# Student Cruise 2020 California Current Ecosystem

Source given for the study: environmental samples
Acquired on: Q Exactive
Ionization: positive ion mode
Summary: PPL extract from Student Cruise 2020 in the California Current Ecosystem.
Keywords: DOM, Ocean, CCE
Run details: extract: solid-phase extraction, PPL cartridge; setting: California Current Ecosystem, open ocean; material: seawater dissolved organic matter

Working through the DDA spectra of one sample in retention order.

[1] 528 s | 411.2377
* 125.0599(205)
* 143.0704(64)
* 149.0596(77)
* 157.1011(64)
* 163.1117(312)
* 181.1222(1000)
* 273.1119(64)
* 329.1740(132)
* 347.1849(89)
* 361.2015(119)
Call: Ion C22H35O7+, likely [M+H]+ of C22H34O7; structure open. (p = 0.91).
Peak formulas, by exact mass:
m/z 125.0599 C7H9O2+
m/z 143.0704 C7H11O3+
m/z 149.0596 C9H9O2+
m/z 157.1011 C12H13+
m/z 163.1117 C11H15O+
m/z 181.1222 C11H17O2+
m/z 361.2015 C21H29O5+ (loss of CH6O2)

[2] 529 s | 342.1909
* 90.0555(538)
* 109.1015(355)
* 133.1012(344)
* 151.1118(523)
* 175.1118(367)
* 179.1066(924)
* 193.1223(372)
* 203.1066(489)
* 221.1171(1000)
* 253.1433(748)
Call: Ion formula C17H28NO6+; adduct and structure open. (p = 0.97).
Peak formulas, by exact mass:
m/z 90.0555 C3H8NO2+
m/z 109.1015 C8H13+
m/z 133.1012 C10H13+
m/z 151.1118 C10H15O+
m/z 175.1118 C12H15O+
m/z 179.1066 C11H15O2+
m/z 193.1223 C12H17O2+
m/z 221.1171 C13H17O3+
m/z 253.1433 C14H21O4+ (loss of C3H7NO2)

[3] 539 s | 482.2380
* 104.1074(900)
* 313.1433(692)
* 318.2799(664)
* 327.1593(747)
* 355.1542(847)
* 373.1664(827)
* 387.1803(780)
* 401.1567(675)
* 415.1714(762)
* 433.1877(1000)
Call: Ion formula C24H36NO9+; adduct and structure open. (p = 1.00).
Peak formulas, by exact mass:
m/z 355.1542 C21H23O5+
m/z 373.1664 C21H25O6+
m/z 387.1803 C22H27O6+ (loss of C2H9NO3)
m/z 433.1877 C23H29O8+ (loss of CH7NO)

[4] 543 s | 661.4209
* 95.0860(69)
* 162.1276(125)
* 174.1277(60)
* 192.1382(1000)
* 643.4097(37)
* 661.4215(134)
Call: Formula C33H53FN8O5 ([M+H]+), rings plus double bonds: 11. No structure assigned.
Peak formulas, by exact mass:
m/z 95.0860 C7H11+
m/z 162.1276 C11H16N+
m/z 174.1277 C12H16N+
m/z 661.4215 C33H54FN8O5+ (precursor)

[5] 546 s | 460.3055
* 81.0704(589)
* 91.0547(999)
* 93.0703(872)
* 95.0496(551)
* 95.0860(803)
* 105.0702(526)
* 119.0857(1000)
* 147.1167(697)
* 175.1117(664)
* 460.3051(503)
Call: Ion formula C27H42NO5+; adduct and structure open. (p = 0.99).
Peak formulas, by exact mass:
m/z 81.0704 C6H9+
m/z 91.0547 C7H7+
m/z 93.0703 C7H9+
m/z 95.0496 C6H7O+
m/z 95.0860 C7H11+
m/z 105.0702 C8H9+
m/z 119.0857 C9H11+
m/z 147.1167 C11H15+
m/z 175.1117 C12H15O+
m/z 460.3051 C27H42NO5+ (precursor)

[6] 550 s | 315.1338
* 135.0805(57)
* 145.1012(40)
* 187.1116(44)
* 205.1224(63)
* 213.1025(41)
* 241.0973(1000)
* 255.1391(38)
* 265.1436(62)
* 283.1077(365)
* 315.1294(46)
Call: Ion C17H19N2O4+, likely [M+H]+ of C17H18N2O4; structure open. (p = 0.90).
Peak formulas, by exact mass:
m/z 135.0805 C9H11O+
m/z 145.1012 C11H13+
m/z 187.1116 C13H15O+
m/z 205.1224 C13H17O2+
m/z 213.1025 C13H13N2O+
m/z 241.0973 C14H13N2O2+ (loss of C3H6O2)
m/z 283.1077 C16H15N2O3+ (loss of CH4O)

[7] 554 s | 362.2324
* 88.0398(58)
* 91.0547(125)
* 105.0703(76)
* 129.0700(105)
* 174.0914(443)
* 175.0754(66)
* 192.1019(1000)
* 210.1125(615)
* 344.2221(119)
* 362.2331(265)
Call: Ion C21H32NO4+, likely [M+H]+ of C21H31NO4; structure open. (p = 0.72).
Peak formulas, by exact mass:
m/z 88.0398 C3H6NO2+
m/z 91.0547 C7H7+
m/z 105.0703 C8H9+
m/z 129.0700 C10H9+
m/z 174.0914 C11H12NO+
m/z 175.0754 C11H11O2+
m/z 192.1019 C11H14NO2+
m/z 210.1125 C11H16NO3+
m/z 344.2221 C21H30NO3+ (loss of H2O)
m/z 362.2331 C21H32NO4+ (precursor)

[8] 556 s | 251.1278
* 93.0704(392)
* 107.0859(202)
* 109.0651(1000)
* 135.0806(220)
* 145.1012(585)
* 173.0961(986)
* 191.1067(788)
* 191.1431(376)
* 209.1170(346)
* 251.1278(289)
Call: Ion formula C14H19O4+; adduct and structure open. (p = 1.00).
Peak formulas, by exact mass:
m/z 93.0704 C7H9+
m/z 107.0859 C8H11+
m/z 109.0651 C7H9O+
m/z 135.0806 C9H11O+
m/z 145.1012 C11H13+
m/z 173.0961 C12H13O+ (loss of C2H6O3)
m/z 191.1067 C12H15O2+ (loss of C2H4O2)
m/z 209.1170 C12H17O3+ (loss of C2H2O)
m/z 251.1278 C14H19O4+ (precursor)

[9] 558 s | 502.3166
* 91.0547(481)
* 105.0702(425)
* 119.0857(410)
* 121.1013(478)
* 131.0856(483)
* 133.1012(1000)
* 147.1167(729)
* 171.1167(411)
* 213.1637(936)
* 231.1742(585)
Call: Ion formula C29H44NO6+; adduct and structure open. (p = 0.91).
Peak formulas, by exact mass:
m/z 91.0547 C7H7+
m/z 105.0702 C8H9+
m/z 119.0857 C9H11+
m/z 121.1013 C9H13+
m/z 131.0856 C10H11+
m/z 133.1012 C10H13+
m/z 147.1167 C11H15+
m/z 171.1167 C13H15+
m/z 213.1637 C16H21+
m/z 231.1742 C16H23O+

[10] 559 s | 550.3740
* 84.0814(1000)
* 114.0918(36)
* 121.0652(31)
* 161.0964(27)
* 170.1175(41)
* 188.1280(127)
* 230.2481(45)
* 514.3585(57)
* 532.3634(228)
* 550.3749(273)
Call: Best ion formula, uncertain: C31H52NO7+. (p = 0.73).
Peak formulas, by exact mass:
m/z 84.0814 C5H10N+
m/z 170.1175 C9H16NO2+
m/z 188.1280 C9H18NO3+
m/z 230.2481 C14H32NO+
m/z 532.3634 C31H50NO6+ (loss of H2O)
m/z 550.3749 C31H52NO7+ (precursor)

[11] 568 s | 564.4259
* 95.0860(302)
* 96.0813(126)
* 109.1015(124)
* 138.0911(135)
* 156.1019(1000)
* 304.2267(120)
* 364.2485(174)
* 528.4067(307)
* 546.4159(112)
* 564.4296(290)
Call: Best ion formula, uncertain: C33H58NO6+. (p = 0.84).
Peak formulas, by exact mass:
m/z 95.0860 C7H11+
m/z 96.0813 C6H10N+
m/z 109.1015 C8H13+
m/z 138.0911 C8H12NO+
m/z 156.1019 C8H14NO2+
m/z 364.2485 C21H34NO4+
m/z 528.4067 C33H54NO4+ (loss of 2 H2O)
m/z 546.4159 C33H56NO5+ (loss of H2O)
m/z 564.4296 C33H58NO6+ (precursor)

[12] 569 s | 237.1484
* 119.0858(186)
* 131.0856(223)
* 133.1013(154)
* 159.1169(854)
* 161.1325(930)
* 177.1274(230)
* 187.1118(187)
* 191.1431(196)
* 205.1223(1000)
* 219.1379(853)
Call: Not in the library, but it fragments like Methyl jasmonate (CCC=CCC1C(=O)CCC1CC(=O)OC) offset by +12.0000 = +C. Ion C14H21O3+, neutral C14H20O3. The link is tentative.
Peak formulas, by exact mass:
m/z 119.0858 C9H11+
m/z 131.0856 C10H11+
m/z 133.1013 C10H13+
m/z 159.1169 C12H15+ (loss of C2H6O3)
m/z 161.1325 C12H17+ (loss of C2H4O3)
m/z 177.1274 C12H17O+ (loss of C2H4O2)
m/z 187.1118 C13H15O+ (loss of CH6O2)
m/z 205.1223 C13H17O2+ (loss of CH4O)
m/z 219.1379 C14H19O2+ (loss of H2O)

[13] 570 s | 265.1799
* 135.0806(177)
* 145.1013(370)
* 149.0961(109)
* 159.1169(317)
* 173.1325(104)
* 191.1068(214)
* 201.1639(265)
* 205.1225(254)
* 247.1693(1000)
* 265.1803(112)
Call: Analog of parthenolide (C=C1C(=O)OC2C1CCC(C)=CCCC1(C)OC21); mass difference +16.0313, +CH4. So [M+H]+ of C16H24O3. Treat the relationship as a lead only.
Peak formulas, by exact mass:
m/z 145.1013 C11H13+
m/z 149.0961 C10H13O+
m/z 159.1169 C12H15+
m/z 173.1325 C13H17+ (loss of C3H8O3)
m/z 191.1068 C12H15O2+ (loss of C4H10O)
m/z 201.1639 C15H21+ (loss of CH2O2 + H2O)
m/z 205.1225 C13H17O2+ (loss of C3H8O)
m/z 247.1693 C16H23O2+ (loss of H2O)
m/z 265.1803 C16H25O3+ (precursor)

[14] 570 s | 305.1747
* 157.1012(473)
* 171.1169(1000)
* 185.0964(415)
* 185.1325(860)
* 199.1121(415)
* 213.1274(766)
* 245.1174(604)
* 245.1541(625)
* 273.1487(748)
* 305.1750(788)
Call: Ion formula C18H25O4+; adduct and structure open. (p = 1.00).
Peak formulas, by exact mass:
m/z 157.1012 C12H13+
m/z 171.1169 C13H15+
m/z 185.0964 C13H13O+
m/z 185.1325 C14H17+
m/z 199.1121 C14H15O+
m/z 213.1274 C15H17O+ (loss of C3H8O3)
m/z 245.1174 C15H17O3+ (loss of C3H8O)
m/z 245.1541 C16H21O2+ (loss of C2H4O2)
m/z 273.1487 C17H21O3+ (loss of CH4O)
m/z 305.1750 C18H25O4+ (precursor)

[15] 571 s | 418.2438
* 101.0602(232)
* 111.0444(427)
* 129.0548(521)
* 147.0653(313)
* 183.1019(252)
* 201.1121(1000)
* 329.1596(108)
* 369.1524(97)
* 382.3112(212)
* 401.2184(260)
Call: Ion formula C20H36NO8+; adduct and structure open. (p = 1.00).
Peak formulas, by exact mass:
m/z 101.0602 C5H9O2+
m/z 111.0444 C6H7O2+
m/z 129.0548 C6H9O3+
m/z 147.0653 C6H11O4+
m/z 183.1019 C10H15O3+
m/z 201.1121 C10H17O4+
m/z 329.1596 C16H25O7+ (loss of C4H11NO)
m/z 401.2184 C20H33O8+ (loss of NH3)

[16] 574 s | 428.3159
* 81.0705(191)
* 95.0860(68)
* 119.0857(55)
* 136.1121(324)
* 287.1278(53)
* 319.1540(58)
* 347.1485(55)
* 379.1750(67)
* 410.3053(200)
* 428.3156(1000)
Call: Ion formula C27H42NO3+; adduct and structure open. (p = 1.00).
Peak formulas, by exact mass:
m/z 81.0705 C6H9+
m/z 95.0860 C7H11+
m/z 119.0857 C9H11+
m/z 136.1121 C9H14N+
m/z 410.3053 C27H40NO2+ (loss of H2O)
m/z 428.3156 C27H42NO3+ (precursor)

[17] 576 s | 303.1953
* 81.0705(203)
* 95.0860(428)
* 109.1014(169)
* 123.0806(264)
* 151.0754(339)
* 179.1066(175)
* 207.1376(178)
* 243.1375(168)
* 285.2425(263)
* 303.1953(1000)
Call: Level 4: C19H27O3+.
Peak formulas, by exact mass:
m/z 81.0705 C6H9+
m/z 95.0860 C7H11+
m/z 109.1014 C8H13+
m/z 123.0806 C8H11O+
m/z 151.0754 C9H11O2+
m/z 179.1066 C11H15O2+
m/z 207.1376 C13H19O2+ (loss of C6H8O)
m/z 303.1953 C19H27O3+ (precursor)

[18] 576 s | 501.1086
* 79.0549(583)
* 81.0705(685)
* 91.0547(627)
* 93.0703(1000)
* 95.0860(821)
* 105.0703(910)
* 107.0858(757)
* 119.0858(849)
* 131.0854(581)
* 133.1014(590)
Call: Precursor ion composition C17H25O17+; no structure assigned.
Peak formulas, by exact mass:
m/z 79.0549 C6H7+
m/z 81.0705 C6H9+
m/z 91.0547 C7H7+
m/z 93.0703 C7H9+
m/z 95.0860 C7H11+
m/z 105.0703 C8H9+
m/z 107.0858 C8H11+
m/z 119.0858 C9H11+
m/z 131.0854 C10H11+
m/z 133.1014 C10H13+

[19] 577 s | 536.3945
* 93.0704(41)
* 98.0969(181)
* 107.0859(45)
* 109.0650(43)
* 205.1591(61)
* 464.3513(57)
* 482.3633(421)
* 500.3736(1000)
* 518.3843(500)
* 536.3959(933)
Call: Ion formula C31H54NO6+; adduct and structure open. (p = 0.99).
Peak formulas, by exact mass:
m/z 93.0704 C7H9+
m/z 98.0969 C6H12N+
m/z 107.0859 C8H11+
m/z 109.0650 C7H9O+
m/z 205.1591 C14H21O+
m/z 482.3633 C31H48NO3+ (loss of 3 H2O)
m/z 500.3736 C31H50NO4+ (loss of 2 H2O)
m/z 518.3843 C31H52NO5+ (loss of H2O)
m/z 536.3959 C31H54NO6+ (precursor)

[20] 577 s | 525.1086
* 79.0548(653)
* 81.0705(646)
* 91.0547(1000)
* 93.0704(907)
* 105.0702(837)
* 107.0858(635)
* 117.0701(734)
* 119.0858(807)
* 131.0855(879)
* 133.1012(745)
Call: Formula only (level 4): C19H24O17, [M+H]+.
Peak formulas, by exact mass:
m/z 79.0548 C6H7+
m/z 81.0705 C6H9+
m/z 91.0547 C7H7+
m/z 93.0704 C7H9+
m/z 105.0702 C8H9+
m/z 107.0858 C8H11+
m/z 117.0701 C9H9+
m/z 119.0858 C9H11+
m/z 131.0855 C10H11+
m/z 133.1012 C10H13+

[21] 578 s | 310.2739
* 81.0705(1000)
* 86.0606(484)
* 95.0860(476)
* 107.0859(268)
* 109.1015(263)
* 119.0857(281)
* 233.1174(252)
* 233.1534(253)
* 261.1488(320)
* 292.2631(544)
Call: Ion formula C19H36NO2+; adduct and structure open. (p = 1.00).
Peak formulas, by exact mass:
m/z 81.0705 C6H9+
m/z 86.0606 C4H8NO+
m/z 95.0860 C7H11+
m/z 107.0859 C8H11+
m/z 109.1015 C8H13+
m/z 119.0857 C9H11+

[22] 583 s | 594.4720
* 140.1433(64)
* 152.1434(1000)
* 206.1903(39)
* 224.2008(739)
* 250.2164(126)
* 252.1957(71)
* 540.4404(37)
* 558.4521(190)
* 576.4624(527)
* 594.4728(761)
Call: Ion formula C35H64NO6+; adduct and structure open. (p = 0.98).
Peak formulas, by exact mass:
m/z 140.1433 C9H18N+
m/z 152.1434 C10H18N+
m/z 224.2008 C14H26NO+
m/z 250.2164 C16H28NO+
m/z 252.1957 C15H26NO2+
m/z 558.4521 C35H60NO4+ (loss of 2 H2O)
m/z 576.4624 C35H62NO5+ (loss of H2O)
m/z 594.4728 C35H64NO6+ (precursor)

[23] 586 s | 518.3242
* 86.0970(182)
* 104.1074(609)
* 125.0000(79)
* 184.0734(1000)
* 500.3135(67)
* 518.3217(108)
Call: Lipid: LPC 18:3 (C26H48NO7P, [M+H]+).
Peak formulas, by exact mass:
m/z 86.0970 C5H12N+
m/z 104.1074 C5H14NO+
m/z 125.0000 C2H6O4P+
m/z 184.0734 C5H15NO4P+
m/z 500.3135 C26H47NO6P+ (loss of H2O)
m/z 518.3217 C26H49NO7P+ (precursor)

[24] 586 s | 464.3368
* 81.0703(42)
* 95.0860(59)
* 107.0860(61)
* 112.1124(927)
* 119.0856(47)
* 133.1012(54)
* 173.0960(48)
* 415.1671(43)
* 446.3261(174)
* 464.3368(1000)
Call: Ion formula C27H46NO5+; adduct and structure open. Likely class: Steroids and steroid derivatives. (p = 0.94).
Peak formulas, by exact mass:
m/z 81.0703 C6H9+
m/z 95.0860 C7H11+
m/z 107.0860 C8H11+
m/z 112.1124 C7H14N+
m/z 119.0856 C9H11+
m/z 133.1012 C10H13+
m/z 173.0960 C12H13O+
m/z 464.3368 C27H46NO5+ (precursor)

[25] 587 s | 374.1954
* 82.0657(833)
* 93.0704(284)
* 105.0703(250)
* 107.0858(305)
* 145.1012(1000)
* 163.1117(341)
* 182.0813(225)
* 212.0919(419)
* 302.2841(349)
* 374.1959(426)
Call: Ion formula C21H28NO5+; adduct and structure open. (p = 0.99).
Peak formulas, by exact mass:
m/z 82.0657 C5H8N+
m/z 93.0704 C7H9+
m/z 105.0703 C8H9+
m/z 107.0858 C8H11+
m/z 145.1012 C11H13+
m/z 163.1117 C11H15O+
m/z 182.0813 C9H12NO3+
m/z 212.0919 C10H14NO4+
m/z 374.1959 C21H28NO5+ (precursor)

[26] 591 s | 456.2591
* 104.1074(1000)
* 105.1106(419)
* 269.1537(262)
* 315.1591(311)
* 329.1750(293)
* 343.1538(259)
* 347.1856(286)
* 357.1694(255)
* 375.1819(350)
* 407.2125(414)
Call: Ion formula C23H38NO8+; adduct and structure open. (p = 0.99).
Peak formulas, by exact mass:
m/z 329.1750 C20H25O4+
m/z 347.1856 C20H27O5+
m/z 375.1819 C21H27O6+ (loss of C2H11NO2)

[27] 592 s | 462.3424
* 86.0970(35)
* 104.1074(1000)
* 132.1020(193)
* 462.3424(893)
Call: Ion formula C24H48NO7+; adduct and structure open. (p = 0.90).
Peak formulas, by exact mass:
m/z 104.1074 C5H14NO+
m/z 132.1020 C6H14NO2+
m/z 462.3424 C24H48NO7+ (precursor)

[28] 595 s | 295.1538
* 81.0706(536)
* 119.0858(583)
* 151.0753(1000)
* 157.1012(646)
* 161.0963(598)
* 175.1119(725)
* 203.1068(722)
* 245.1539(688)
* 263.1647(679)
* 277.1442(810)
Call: Ion formula C16H23O5+; adduct and structure open. (p = 0.96).
Peak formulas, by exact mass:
m/z 81.0706 C6H9+
m/z 119.0858 C9H11+
m/z 151.0753 C9H11O2+
m/z 157.1012 C12H13+
m/z 161.0963 C11H13O+
m/z 175.1119 C12H15O+
m/z 203.1068 C13H15O2+ (loss of C3H8O3)
m/z 277.1442 C16H21O4+ (loss of H2O)

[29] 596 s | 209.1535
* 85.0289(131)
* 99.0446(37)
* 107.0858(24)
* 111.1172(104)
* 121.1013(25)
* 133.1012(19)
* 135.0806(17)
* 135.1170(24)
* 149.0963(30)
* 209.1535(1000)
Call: Ion formula C13H21O2+; adduct and structure open. (p = 1.00).
Peak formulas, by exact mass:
m/z 85.0289 C4H5O2+
m/z 99.0446 C5H7O2+
m/z 107.0858 C8H11+
m/z 111.1172 C8H15+ (loss of C5H6O2)
m/z 121.1013 C9H13+ (loss of C4H8O2)
m/z 133.1012 C10H13+ (loss of C3H8O2)
m/z 135.0806 C9H11O+ (loss of C4H10O)
m/z 135.1170 C10H15+ (loss of C3H6O2)
m/z 149.0963 C10H13O+ (loss of C3H8O)
m/z 209.1535 C13H21O2+ (precursor)

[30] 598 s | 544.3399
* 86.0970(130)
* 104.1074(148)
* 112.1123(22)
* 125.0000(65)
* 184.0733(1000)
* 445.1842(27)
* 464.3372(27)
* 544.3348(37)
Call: Lipid: LPC 20:4 (C28H50NO7P, [M+H]+).
Peak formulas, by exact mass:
m/z 86.0970 C5H12N+
m/z 104.1074 C5H14NO+
m/z 125.0000 C2H6O4P+
m/z 184.0733 C5H15NO4P+
m/z 544.3348 C28H51NO7P+ (precursor)
